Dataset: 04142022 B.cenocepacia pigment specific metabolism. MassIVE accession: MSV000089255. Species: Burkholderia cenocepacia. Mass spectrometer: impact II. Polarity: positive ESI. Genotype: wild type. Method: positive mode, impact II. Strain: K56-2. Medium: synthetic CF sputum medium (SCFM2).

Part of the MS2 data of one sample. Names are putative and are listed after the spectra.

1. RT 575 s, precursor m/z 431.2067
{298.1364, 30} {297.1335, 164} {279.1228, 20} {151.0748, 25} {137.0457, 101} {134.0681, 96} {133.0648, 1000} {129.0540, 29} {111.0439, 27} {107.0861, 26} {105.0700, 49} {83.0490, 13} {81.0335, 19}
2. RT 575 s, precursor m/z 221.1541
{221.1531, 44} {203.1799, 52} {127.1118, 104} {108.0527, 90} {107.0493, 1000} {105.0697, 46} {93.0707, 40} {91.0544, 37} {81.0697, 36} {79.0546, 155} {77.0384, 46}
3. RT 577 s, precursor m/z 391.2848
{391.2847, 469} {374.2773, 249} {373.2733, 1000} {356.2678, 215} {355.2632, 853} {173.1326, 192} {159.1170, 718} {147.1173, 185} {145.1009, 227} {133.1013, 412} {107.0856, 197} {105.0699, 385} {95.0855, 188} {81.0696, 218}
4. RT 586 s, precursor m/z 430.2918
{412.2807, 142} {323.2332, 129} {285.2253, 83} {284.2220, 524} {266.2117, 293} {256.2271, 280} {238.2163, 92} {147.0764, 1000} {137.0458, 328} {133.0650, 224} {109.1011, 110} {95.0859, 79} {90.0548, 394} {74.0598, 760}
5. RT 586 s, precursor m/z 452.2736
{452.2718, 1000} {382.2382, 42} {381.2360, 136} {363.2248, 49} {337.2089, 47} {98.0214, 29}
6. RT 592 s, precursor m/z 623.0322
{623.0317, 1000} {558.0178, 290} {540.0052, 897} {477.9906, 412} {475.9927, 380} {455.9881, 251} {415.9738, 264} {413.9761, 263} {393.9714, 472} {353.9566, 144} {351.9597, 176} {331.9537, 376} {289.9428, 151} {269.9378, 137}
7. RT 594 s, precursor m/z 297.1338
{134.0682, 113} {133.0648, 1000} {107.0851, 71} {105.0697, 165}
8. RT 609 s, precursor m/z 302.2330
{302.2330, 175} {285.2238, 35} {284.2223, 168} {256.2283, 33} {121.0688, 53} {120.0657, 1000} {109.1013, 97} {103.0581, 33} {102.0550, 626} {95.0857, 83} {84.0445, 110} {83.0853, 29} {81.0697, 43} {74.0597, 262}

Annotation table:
1 (431.2067): Likely formula C24H30O7 ([M+H]+, ion C24H31O7+). Likely class: Benzene and substituted derivatives. (p = 0.92).
Peaks: 105.0700 C8H9+ | 133.0648 C9H9O+ | 297.1335 C15H21O6+
2 (221.1541): Likely formula C14H20O2 ([M+H]+, ion C14H21O2+).
Peaks: 77.0384 C6H5+ | 79.0546 C6H7+ | 93.0707 C7H9+ | 105.0697 C8H9+ | 107.0493 C7H7O+ | 127.1118 C8H15O+ (C6H6O lost) | 221.1531 C14H21O2+ precursor
3 (391.2848): Likely formula C24H38O4 ([M+H]+, ion C24H39O4+). Likely class: Steroids and steroid derivatives.
Peaks: 81.0696 C6H9+ | 95.0855 C7H11+ | 105.0699 C8H9+ | 107.0856 C8H11+ | 133.1013 C10H13+ | 145.1009 C11H13+ | 147.1173 C11H15+ | 159.1170 C12H15+ | 173.1326 C13H17+ | 355.2632 C24H35O2+ (2 H2O lost) | 373.2733 C24H37O3+ (H2O lost) | 391.2847 C24H39O4+ precursor
Structure candidates for C24H38O4 [M+H]+, most likely first: CC(CCC(=O)O)C1CCC2C3CC(=O)C4CC(O)CCC4(C)C3CCC12C 0.09 | 3beta,7beta-Dihydroxychol-5-en-24-oic Acid, CC(CCC(=O)O)C1CCC2C3C(O)C=C4CC(O)CCC4(C)C3CCC12C 0.05 | other 0.86
4 (430.2918): Likely formula C21H39N3O6 ([M+H]+, ion C21H40N3O6+). (p = 0.98).
Peaks: 74.0598 C3H8NO+ | 90.0548 C3H8NO2+ | 95.0859 C7H11+ | 109.1011 C8H13+ | 133.0650 C9H9O+ | 147.0764 C5H11N2O3+ | 238.2163 C15H28NO+ | 256.2271 C15H30NO2+ | 266.2117 C16H28NO2+ | 284.2220 C16H30NO3+ | 323.2332 C18H31N2O3+ | 412.2807 C21H38N3O5+ (H2O lost)
Structure candidates for C21H39N3O6 [M+H]+, most likely first: CCCCCCCCCCCC(=O)NC(C(=O)NCC(=O)NC(C)C(=O)O)C(C)O (in silico) 0.16 | other 0.84
5 (452.2736): Likely formula C21H39N3O6 ([M+Na]+, ion C21H39N3NaO6+).
Peaks: 98.0214 C2H5NNaO2+ | 337.2089 C16H30N2NaO4+ | 363.2248 C18H32N2NaO4+ (C3H7NO2 lost) | 381.2360 C18H34N2NaO5+ (C3H5NO lost) | 452.2718 C21H39N3NaO6+ precursor
6 (623.0322): No confident match or formula.
7 (297.1338): Likely formula C15H20O6 ([M+H]+, ion C15H21O6+).
Peaks: 105.0697 C8H9+ | 107.0851 C8H11+ | 133.0648 C9H9O+
8 (302.2330): Likely formula C16H31NO4 ([M+H]+, ion C16H32NO4+).
Peaks: 74.0597 C3H8NO+ | 81.0697 C6H9+ | 84.0445 C4H6NO+ | 95.0857 C7H11+ | 102.0550 C4H8NO2+ | 109.1013 C8H13+ | 120.0657 C4H10NO3+ | 284.2223 C16H30NO3+ (H2O lost) | 302.2330 C16H32NO4+ precursor
Structure candidates for C16H31NO4 [M+H]+, most likely first: Thr-C12:0, CCCCCCCCCCCC(=O)NC(C(=O)O)C(C)O 0.21 | other 0.79
